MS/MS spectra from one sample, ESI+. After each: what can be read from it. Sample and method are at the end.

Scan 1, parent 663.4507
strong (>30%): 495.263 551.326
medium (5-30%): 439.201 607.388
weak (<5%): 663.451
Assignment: C42H63O4P, seen as [M+H]+. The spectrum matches Tris(2,4-di-tert-butylphenyl)phosphate, CC(C)(C)c1ccc(OP(=O)(Oc2ccc(C(C)(C)C)cc2C(C)(C)C)Oc2ccc(C(C)(C)C)cc2C(C)(C)C)c(C(C)(C)C)c1 (MSI level 2). Elutes at 62.2 min.
Annotated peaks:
  439.201 C26H32O4P+
  495.263 C30H40O4P+ (loss of C12H24)
  551.326 C34H48O4P+ (loss of C8H16)
  607.388 C38H56O4P+ (loss of C4H8)
  663.451 C42H64O4P+ (precursor)

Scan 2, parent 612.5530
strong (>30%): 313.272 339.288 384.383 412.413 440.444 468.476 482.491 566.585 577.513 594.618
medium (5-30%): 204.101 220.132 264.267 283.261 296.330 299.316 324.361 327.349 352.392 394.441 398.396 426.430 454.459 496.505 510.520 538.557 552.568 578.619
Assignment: Level 4: C37H74NO5+. Elutes at 62.2 min.
Annotated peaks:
  220.132 C13H18NO2+
  264.267 C18H34N+
  283.261 C18H35O2+
  296.330 C20H42N+
  313.272 C19H37O3+
  324.361 C22H46N+
  339.288 C21H39O3+
  352.392 C24H50N+
  384.383 C24H50NO2+
  394.441 C27H56N+
  398.396 C25H52NO2+
  412.413 C26H54NO2+
  426.430 C27H56NO2+ (loss of C10H18O3)
  440.444 C28H58NO2+ (loss of C9H16O3)
  454.459 C29H60NO2+ (loss of C8H14O3)
  468.476 C30H62NO2+ (loss of C7H12O3)
  482.491 C31H64NO2+ (loss of C6H10O3)
  496.505 C32H66NO2+ (loss of C5H8O3)
  510.520 C33H68NO2+ (loss of C4H6O3)
  538.557 C35H72NO2+ (loss of C2H2O3)
  577.513 C37H69O4+ (loss of H2O + NH3)

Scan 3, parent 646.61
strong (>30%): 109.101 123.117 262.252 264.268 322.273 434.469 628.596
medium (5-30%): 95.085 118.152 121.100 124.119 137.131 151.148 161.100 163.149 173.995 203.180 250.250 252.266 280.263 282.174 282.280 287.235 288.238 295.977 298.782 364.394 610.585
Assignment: Lipid: Cer 42:3;O2 (C42H79NO3, [M+H]+). Only the total of carbons and double bonds is known. Elutes at 63.0 min.
Annotated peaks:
  95.085 C7H11+
  109.101 C8H13+
  121.100 C9H13+
  123.117 C9H15+
  137.131 C10H17+
  151.148 C11H19+
  252.266 C17H34N+
  262.252 C18H32N+
  264.268 C18H34N+
  280.263 C18H34NO+
  287.235 C20H31O+
  322.273 C20H36NO2+
  364.394 C25H50N+
  434.469 C30H60N+
  610.585 C42H76NO+ (loss of 2 H2O)
  628.596 C42H78NO2+ (loss of H2O)

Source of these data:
Sample origin: Homo sapiens
Mass spectrometer: LTQ Orbitrap Velos
Preparation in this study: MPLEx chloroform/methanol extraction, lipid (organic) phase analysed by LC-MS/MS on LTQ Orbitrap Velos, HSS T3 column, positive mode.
This injection: time: 48 h; extract: MPLEx chloroform phase (lipids); method: lipidomics, positive mode, HSS T3 column, LTQ Orbitrap Velos; treatment: icMERS-CoV infection; material: primary human microvascular endothelial cells
Dataset: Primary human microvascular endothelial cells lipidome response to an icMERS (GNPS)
